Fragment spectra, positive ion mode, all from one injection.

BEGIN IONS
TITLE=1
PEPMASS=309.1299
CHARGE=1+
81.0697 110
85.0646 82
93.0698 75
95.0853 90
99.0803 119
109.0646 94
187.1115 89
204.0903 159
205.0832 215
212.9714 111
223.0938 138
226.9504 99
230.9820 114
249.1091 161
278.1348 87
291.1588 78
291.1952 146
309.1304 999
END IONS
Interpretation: The ion is C14H22NaO6+. RT 296 s.
Structure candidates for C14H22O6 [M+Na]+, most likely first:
  (6-acetyloxy-3,6-dimethyl-2,7-dioxooctan-3-yl) acetate, CC(=O)OC(C)(CCC(C)(OC(C)=O)C(C)=O)C(C)=O, p=0.14
  other, p=0.86
Fragment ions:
  309.1304 C14H22NaO6+ precursor
  249.1091 C12H18NaO4+ (loss of C2H4O2)
  223.0938 C10H16NaO4+ (loss of C4H6O2)
  205.0832 C10H14NaO3+
  187.1115 C13H15O+
  109.0646 C7H9O+
  99.0803 C6H11O+
  95.0853 C7H11+
  93.0698 C7H9+
  85.0646 C5H9O+
  81.0697 C6H9+

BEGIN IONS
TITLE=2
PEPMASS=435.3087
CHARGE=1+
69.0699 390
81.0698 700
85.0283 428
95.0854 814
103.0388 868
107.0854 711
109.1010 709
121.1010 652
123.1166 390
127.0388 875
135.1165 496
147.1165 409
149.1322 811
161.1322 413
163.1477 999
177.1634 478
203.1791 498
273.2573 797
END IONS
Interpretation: The ion is C26H43O5+. Class: Prenol lipids. RT 299 s.
Fragment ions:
  273.2573 C20H33+
  203.1791 C15H23+
  177.1634 C13H21+
  163.1477 C12H19+
  161.1322 C12H17+
  149.1322 C11H17+
  147.1165 C11H15+
  135.1165 C10H15+
  127.0388 C6H7O3+
  123.1166 C9H15+
  121.1010 C9H13+
  109.1010 C8H13+
  107.0854 C8H11+
  103.0388 C4H7O3+
  95.0854 C7H11+
  85.0283 C4H5O2+
  81.0698 C6H9+
  69.0699 C5H9+

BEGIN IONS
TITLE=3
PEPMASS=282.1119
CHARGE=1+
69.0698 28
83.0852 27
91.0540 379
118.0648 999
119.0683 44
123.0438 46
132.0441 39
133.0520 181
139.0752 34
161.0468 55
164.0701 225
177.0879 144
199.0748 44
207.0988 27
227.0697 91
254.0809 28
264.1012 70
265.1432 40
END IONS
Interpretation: The ion is C17H16NO3+. RT 270 s.
Fragment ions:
  264.1012 C17H14NO2+ (loss of H2O)
  227.0697 C14H11O3+ (loss of C3H5N)
  199.0748 C13H11O2+ (loss of C4H5NO)
  164.0701 C9H10NO2+
  133.0520 C8H7NO+•
  123.0438 C7H7O2+
  118.0648 C8H8N+
  91.0540 C7H7+

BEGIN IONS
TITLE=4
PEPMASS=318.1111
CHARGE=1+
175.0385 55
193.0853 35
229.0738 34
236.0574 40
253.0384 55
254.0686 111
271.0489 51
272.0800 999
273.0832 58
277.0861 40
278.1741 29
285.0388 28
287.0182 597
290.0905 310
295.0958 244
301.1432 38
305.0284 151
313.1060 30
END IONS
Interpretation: Unassigned. RT 300 s.

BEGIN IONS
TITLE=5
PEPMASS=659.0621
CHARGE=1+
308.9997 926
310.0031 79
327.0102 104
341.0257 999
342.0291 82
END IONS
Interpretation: The ion is C30H20NaO16+. RT 278 s.
Fragment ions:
  341.0257 C15H10NaO8+
  327.0102 C14H8NaO8+

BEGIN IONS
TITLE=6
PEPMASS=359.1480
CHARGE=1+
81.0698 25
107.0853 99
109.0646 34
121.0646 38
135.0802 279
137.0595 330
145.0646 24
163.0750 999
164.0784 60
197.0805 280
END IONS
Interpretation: The ion is C20H23O6+. RT 294 s.
Fragment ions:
  197.0805 C10H13O4+
  163.0750 C10H11O2+
  137.0595 C8H9O2+
  135.0802 C9H11O+
  107.0853 C8H11+

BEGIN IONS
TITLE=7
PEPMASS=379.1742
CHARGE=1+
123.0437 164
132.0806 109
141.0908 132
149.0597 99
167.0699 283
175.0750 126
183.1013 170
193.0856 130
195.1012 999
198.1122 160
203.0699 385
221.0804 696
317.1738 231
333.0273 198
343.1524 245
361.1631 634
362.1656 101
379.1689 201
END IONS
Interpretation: C20H27O7+; most likely C20H26O7 as [M+H]+. No structure assigned. RT 275 s.
Fragment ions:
  361.1631 C20H25O6+ (loss of H2O)
  343.1524 C20H23O5+ (loss of 2 H2O)
  317.1738 C19H25O4+ (loss of CH2O3)
  221.0804 C12H13O4+
  203.0699 C12H11O3+
  195.1012 C11H15O3+
  193.0856 C11H13O3+
  183.1013 C10H15O3+
  175.0750 C11H11O2+
  167.0699 C9H11O3+
  149.0597 C9H9O2+
  141.0908 C8H13O2+
  123.0437 C7H7O2+

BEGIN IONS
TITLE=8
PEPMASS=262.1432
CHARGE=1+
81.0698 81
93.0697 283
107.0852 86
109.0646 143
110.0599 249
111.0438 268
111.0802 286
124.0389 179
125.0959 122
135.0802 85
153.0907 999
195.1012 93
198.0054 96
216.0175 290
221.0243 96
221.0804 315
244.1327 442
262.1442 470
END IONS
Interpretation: The ion is C15H20NO3+. RT 262 s.
Fragment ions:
  262.1442 C15H20NO3+ precursor
  244.1327 C15H18NO2+ (loss of H2O)
  195.1012 C11H15O3+ (loss of C4H5N)
  153.0907 C9H13O2+
  135.0802 C9H11O+
  125.0959 C8H13O+
  124.0389 C6H6NO2+
  111.0802 C7H11O+
  111.0438 C6H7O2+
  110.0599 C6H8NO+
  109.0646 C7H9O+
  107.0852 C8H11+
  93.0697 C7H9+
  81.0698 C6H9+

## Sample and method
Organism or sample type: Alternaria
Mass spectrometer: Q Exactive
Method: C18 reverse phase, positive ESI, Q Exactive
Time: 3 weeks
Extract: ethyl acetate
Material: fungal culture extract
Dataset: Chemical and Genetic Fungal Diversity
